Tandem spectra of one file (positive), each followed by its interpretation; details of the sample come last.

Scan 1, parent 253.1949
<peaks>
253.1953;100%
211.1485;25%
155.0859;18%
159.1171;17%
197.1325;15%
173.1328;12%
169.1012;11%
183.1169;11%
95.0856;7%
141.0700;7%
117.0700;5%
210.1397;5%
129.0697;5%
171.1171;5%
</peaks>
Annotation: Composition C19H25+; not identified further. Elutes at 5.4 min.
Annotated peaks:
253.1953 = C19H25+ (precursor)
211.1485 = C16H19+ (loss of C3H6)
210.1397 = C16H18+•
197.1325 = C15H17+ (loss of C4H8)
183.1169 = C14H15+ (loss of C5H10)
173.1328 = C13H17+ (loss of C6H8)
171.1171 = C13H15+ (loss of C6H10)
169.1012 = C13H13+ (loss of C6H12)
159.1171 = C12H15+ (loss of C7H10)
155.0859 = C12H11+ (loss of C7H14)
141.0700 = C11H9+
129.0697 = C10H9+
117.0700 = C9H9+
95.0856 = C7H11+

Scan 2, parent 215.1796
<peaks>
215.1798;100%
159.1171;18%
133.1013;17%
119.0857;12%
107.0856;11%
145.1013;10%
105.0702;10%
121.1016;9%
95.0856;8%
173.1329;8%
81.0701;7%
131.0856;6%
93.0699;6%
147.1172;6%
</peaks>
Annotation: Composition C16H23+; not identified further. Possibly formed in the source. Elutes at 5.1 min.
Annotated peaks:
215.1798 = C16H23+ (precursor)
173.1329 = C13H17+ (loss of C3H6)
159.1171 = C12H15+ (loss of C4H8)
147.1172 = C11H15+ (loss of C5H8)
145.1013 = C11H13+ (loss of C5H10)
133.1013 = C10H13+ (loss of C6H10)
131.0856 = C10H11+ (loss of C6H12)
121.1016 = C9H13+ (loss of C7H10)
119.0857 = C9H11+ (loss of C7H12)
107.0856 = C8H11+
105.0702 = C8H9+
95.0856 = C7H11+
93.0699 = C7H9+
81.0701 = C6H9+

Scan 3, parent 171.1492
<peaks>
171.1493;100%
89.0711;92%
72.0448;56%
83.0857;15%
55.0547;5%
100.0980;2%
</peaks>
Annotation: C9H19N2O+; most likely C9H18N2O as [M+H]+. No structure assigned. Elutes at 10.8 min.
Chance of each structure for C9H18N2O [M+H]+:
3-Cyclohexyl-1,1-dimethylurea, CN(C)C(=O)NC1CCCCC1 (0.28)
other (0.72)
Annotated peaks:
171.1493 = C9H19N2O+ (precursor)
89.0711 = C3H9N2O+ (loss of C6H10)
83.0857 = C6H11+ (loss of C3H8N2O)
72.0448 = C3H6NO+ (loss of C6H13N)
55.0547 = C4H7+

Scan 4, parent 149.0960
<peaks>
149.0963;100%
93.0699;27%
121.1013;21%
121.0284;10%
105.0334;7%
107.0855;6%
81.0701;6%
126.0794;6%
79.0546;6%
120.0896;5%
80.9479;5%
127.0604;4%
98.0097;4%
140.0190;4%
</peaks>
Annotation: Composition C10H13O+; not identified further. Elutes at 6.1 min.
Chance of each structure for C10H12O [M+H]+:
8-methyltetracyclo[4.3.0.01,3.06,8]nonan-9-one, CC12CC13CCC1CC13C2=O (0.08)
(3-methyl-2-prop-2-enylcyclopent-2-en-1-ylidene)methanone, C=CCC1=C(C)CCC1=C=O (0.06)
2-buta-1,3-dienylcyclohex-2-en-1-one, C=CC=CC1=CCCCC1=O (0.03)
other (0.83)
Annotated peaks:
149.0963 = C10H13O+ (precursor)
121.1013 = C9H13+ (loss of CO)
107.0855 = C8H11+ (loss of C2H2O)
105.0334 = C7H5O+ (loss of C3H8)
93.0699 = C7H9+ (loss of C3H4O)
81.0701 = C6H9+ (loss of C4H4O)
79.0546 = C6H7+ (loss of C4H6O)

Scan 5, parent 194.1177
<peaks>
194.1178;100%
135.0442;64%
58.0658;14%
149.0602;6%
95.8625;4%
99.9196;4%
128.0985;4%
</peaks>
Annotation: C11H16NO2+; most likely C11H15NO2 as [M+H]+. No structure assigned. Elutes at 10.4 min.
Chance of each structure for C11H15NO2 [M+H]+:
1,3-Benzodioxolylbutanamine, CCC(N)Cc1ccc2c(c1)OCO2 (0.09)
CNC(C)Cc1cccc(C(=O)O)c1 (in silico) (0.04)
other (0.87)
Annotated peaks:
194.1178 = C11H16NO2+ (precursor)
149.0602 = C9H9O2+ (loss of C2H7N)
135.0442 = C8H7O2+ (loss of C3H9N)
58.0658 = C3H8N+

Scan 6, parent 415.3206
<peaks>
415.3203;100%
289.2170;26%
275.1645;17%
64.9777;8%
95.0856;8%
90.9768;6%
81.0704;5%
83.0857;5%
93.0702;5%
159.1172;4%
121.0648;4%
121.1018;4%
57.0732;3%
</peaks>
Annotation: Composition C27H43O3+; not identified further. Elutes at 7.2 min.
Chance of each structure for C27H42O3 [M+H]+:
CCCCCCC(C)(C)c1cc2c(c3c1CCCO3)C1CC(O)CCC1C(C)(C)O2 (0.06)
CCCCCCC(C)(C)c1cc(OC(C)C)c2c(c1)OC(C)(C)C1CCC(=O)CC21 (0.06)
C=C(CCC(C)C1CCC2=C3OC(=O)C4CC(O)CCC4(C)C3CCC21C)C(C)C (0.05)
other (0.83)
Annotated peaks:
415.3203 = C27H43O3+ (precursor)
289.2170 = C19H29O2+
275.1645 = C17H23O3+
159.1172 = C12H15+
121.1018 = C9H13+
121.0648 = C8H9O+
95.0856 = C7H11+
93.0702 = C7H9+
83.0857 = C6H11+
81.0704 = C6H9+

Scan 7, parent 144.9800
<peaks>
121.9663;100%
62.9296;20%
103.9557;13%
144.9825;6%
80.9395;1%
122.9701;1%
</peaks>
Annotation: No annotation. Elutes at 10.2 min.

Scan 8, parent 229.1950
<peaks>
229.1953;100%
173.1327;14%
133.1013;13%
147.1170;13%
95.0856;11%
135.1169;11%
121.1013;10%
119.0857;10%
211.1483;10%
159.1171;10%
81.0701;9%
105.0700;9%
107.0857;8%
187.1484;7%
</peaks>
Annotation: Composition C17H25+; not identified further. Elutes at 5.1 min.
Annotated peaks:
229.1953 = C17H25+ (precursor)
187.1484 = C14H19+ (loss of C3H6)
173.1327 = C13H17+ (loss of C4H8)
159.1171 = C12H15+ (loss of C5H10)
147.1170 = C11H15+ (loss of C6H10)
135.1169 = C10H15+ (loss of C7H10)
133.1013 = C10H13+ (loss of C7H12)
121.1013 = C9H13+
119.0857 = C9H11+
107.0857 = C8H11+
105.0700 = C8H9+
95.0856 = C7H11+
81.0701 = C6H9+

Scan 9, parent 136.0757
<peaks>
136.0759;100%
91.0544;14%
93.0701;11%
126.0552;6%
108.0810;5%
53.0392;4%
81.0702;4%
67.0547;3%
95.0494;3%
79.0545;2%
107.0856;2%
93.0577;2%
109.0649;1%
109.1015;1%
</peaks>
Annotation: Composition C8H10NO+; not identified further. Elutes at 3.4 min.
Annotated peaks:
136.0759 = C8H10NO+ (precursor)
109.0649 = C7H9O+ (loss of HCN)
108.0810 = C7H10N+ (loss of CO)
95.0494 = C6H7O+ (loss of C2H3N)
93.0701 = C7H9+ (loss of HNCO)
91.0544 = C7H7+ (loss of CH3NO)
81.0702 = C6H9+ (loss of C2HNO)
79.0545 = C6H7+ (loss of C2H3NO)
67.0547 = C5H7+ (loss of C3H3NO)
53.0392 = C4H5+ (loss of C4H5NO)

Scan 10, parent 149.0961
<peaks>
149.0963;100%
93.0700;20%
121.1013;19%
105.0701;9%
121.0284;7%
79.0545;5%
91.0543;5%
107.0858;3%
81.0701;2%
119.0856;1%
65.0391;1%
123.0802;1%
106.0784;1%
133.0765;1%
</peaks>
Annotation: Composition C10H13O+; not identified further. Elutes at 5.0 min.
Annotated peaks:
149.0963 = C10H13O+ (precursor)
123.0802 = C8H11O+ (loss of C2H2)
121.1013 = C9H13+ (loss of CO)
119.0856 = C9H11+ (loss of CH2O)
107.0858 = C8H11+ (loss of C2H2O)
105.0701 = C8H9+ (loss of C2H4O)
93.0700 = C7H9+ (loss of C3H4O)
91.0543 = C7H7+ (loss of C3H6O)
81.0701 = C6H9+ (loss of C4H4O)
79.0545 = C6H7+ (loss of C4H6O)
65.0391 = C5H5+ (loss of C5H8O)

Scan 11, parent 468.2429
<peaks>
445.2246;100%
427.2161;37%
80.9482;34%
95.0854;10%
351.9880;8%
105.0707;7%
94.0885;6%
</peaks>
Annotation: Unassigned. Elutes at 5.5 min.

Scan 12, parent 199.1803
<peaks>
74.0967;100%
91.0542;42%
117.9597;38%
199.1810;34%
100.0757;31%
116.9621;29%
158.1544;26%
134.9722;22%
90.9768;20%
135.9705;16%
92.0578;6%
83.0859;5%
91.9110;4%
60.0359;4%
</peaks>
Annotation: C11H23N2O+; most likely C11H22N2O as [M+H]+. No structure assigned. Elutes at 6.0 min.
Chance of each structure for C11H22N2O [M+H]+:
3-cyclohexyl-1,1-diethylurea, CCN(CC)C(=O)NC1CCCCC1 (0.38)
other (0.62)
Annotated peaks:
199.1810 = C11H23N2O+ (precursor)
158.1544 = C9H20NO+ (loss of C2H3N)
100.0757 = C5H10NO+ (loss of C6H13N)
91.0542 = C7H7+
83.0859 = C6H11+
74.0967 = C4H12N+

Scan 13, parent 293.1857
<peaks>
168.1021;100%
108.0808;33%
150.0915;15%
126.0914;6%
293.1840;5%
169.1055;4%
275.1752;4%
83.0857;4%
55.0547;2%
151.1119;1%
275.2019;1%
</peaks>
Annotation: Composition C16H25N2O3+; not identified further. Elutes at 4.9 min.
Annotated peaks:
293.1840 = C16H25N2O3+ (precursor)
275.1752 = C16H23N2O2+ (loss of H2O)
168.1021 = C9H14NO2+
150.0915 = C9H12NO+
126.0914 = C7H12NO+
108.0808 = C7H10N+
83.0857 = C6H11+

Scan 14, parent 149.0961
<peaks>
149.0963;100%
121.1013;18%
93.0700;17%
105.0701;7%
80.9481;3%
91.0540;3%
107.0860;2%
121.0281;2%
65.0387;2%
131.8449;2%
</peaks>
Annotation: Composition C10H13O+; not identified further. Elutes at 7.3 min.
Annotated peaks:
149.0963 = C10H13O+ (precursor)
121.1013 = C9H13+ (loss of CO)
107.0860 = C8H11+ (loss of C2H2O)
105.0701 = C8H9+ (loss of C2H4O)
93.0700 = C7H9+ (loss of C3H4O)
91.0540 = C7H7+ (loss of C3H6O)
65.0387 = C5H5+ (loss of C5H8O)

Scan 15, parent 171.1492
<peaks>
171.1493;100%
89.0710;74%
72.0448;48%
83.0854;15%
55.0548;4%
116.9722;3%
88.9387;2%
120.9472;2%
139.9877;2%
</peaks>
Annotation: C9H19N2O+; most likely C9H18N2O as [M+H]+. No structure assigned. Elutes at 9.8 min.
Chance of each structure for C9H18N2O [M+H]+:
3-Cyclohexyl-1,1-dimethylurea, CN(C)C(=O)NC1CCCCC1 (0.28)
other (0.72)
Annotated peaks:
171.1493 = C9H19N2O+ (precursor)
89.0710 = C3H9N2O+ (loss of C6H10)
83.0854 = C6H11+ (loss of C3H8N2O)
72.0448 = C3H6NO+ (loss of C6H13N)
55.0548 = C4H7+

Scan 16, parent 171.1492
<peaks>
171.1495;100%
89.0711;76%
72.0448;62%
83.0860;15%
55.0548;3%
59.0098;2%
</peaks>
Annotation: C9H19N2O+; most likely C9H18N2O as [M+H]+. No structure assigned. Elutes at 11.3 min.
Chance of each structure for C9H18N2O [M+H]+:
3-Cyclohexyl-1,1-dimethylurea, CN(C)C(=O)NC1CCCCC1 (0.28)
other (0.72)
Annotated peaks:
171.1495 = C9H19N2O+ (precursor)
89.0711 = C3H9N2O+ (loss of C6H10)
83.0860 = C6H11+ (loss of C3H8N2O)
72.0448 = C3H6NO+ (loss of C6H13N)
55.0548 = C4H7+

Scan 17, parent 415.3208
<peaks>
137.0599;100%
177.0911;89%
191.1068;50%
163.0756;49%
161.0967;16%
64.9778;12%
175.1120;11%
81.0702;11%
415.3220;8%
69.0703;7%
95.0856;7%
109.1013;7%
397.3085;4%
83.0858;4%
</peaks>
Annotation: Composition C27H43O3+; not identified further. Class: Prenol lipids. Elutes at 7.9 min.
Annotated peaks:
415.3220 = C27H43O3+ (precursor)
191.1068 = C12H15O2+
177.0911 = C11H13O2+
175.1120 = C12H15O+
163.0756 = C10H11O2+
161.0967 = C11H13O+
137.0599 = C8H9O2+
109.1013 = C8H13+
95.0856 = C7H11+
83.0858 = C6H11+
81.0702 = C6H9+
69.0703 = C5H9+

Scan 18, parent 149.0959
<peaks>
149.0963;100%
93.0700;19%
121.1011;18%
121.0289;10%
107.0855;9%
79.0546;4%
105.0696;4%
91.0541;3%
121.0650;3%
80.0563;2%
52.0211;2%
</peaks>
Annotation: Composition C10H13O+; not identified further. Elutes at 5.6 min.
Annotated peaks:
149.0963 = C10H13O+ (precursor)
121.1011 = C9H13+ (loss of CO)
121.0650 = C8H9O+ (loss of C2H4)
107.0855 = C8H11+ (loss of C2H2O)
105.0696 = C8H9+ (loss of C2H4O)
93.0700 = C7H9+ (loss of C3H4O)
91.0541 = C7H7+ (loss of C3H6O)
79.0546 = C6H7+ (loss of C4H6O)

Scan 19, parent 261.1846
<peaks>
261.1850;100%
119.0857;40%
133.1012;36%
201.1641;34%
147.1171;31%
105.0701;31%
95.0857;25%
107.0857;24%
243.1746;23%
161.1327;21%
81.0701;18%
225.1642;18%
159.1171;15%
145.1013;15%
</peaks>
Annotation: Composition C17H25O2+; not identified further. Elutes at 5.1 min.
Annotated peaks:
261.1850 = C17H25O2+ (precursor)
243.1746 = C17H23O+ (loss of H2O)
225.1642 = C17H21+ (loss of 2 H2O)
201.1641 = C15H21+ (loss of C2H4O2)
161.1327 = C12H17+
159.1171 = C12H15+
147.1171 = C11H15+
145.1013 = C11H13+
133.1012 = C10H13+
119.0857 = C9H11+
107.0857 = C8H11+
105.0701 = C8H9+
95.0857 = C7H11+
81.0701 = C6H9+

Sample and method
Sample origin: Rattus norvegicus
Instrument: Q Exactive
Study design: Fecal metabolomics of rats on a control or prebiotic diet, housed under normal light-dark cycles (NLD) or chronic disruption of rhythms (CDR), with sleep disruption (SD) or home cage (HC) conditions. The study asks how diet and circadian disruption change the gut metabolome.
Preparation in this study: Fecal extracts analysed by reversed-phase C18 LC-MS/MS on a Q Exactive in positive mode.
Sample metadata: material: feces; setting: chronic disruption of rhythms; treatment: prebiotic diet
Dataset: ONR Primary - Rat - fecal
Keywords: ONR, Stool, metabolomics, sleep, GNPS
MassIVE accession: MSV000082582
